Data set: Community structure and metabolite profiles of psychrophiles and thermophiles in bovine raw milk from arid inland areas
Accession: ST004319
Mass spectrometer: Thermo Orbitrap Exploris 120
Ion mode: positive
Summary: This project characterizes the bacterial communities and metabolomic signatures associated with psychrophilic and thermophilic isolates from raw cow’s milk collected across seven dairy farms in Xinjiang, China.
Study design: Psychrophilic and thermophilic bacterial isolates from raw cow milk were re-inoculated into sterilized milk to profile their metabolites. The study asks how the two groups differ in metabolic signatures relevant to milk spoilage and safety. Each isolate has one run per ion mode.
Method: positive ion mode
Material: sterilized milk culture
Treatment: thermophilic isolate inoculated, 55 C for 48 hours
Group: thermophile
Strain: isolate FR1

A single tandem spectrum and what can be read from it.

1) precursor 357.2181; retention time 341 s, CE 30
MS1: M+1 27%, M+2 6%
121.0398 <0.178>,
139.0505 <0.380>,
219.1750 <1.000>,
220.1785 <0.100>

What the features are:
1 (357.2181): Main product ions: 219.1750 C15H23O+, 139.0505 C6H7N2O2+, 121.0398 C6H5N2O+. Precursor ion composition C21H29N2O3+; no structure assigned.
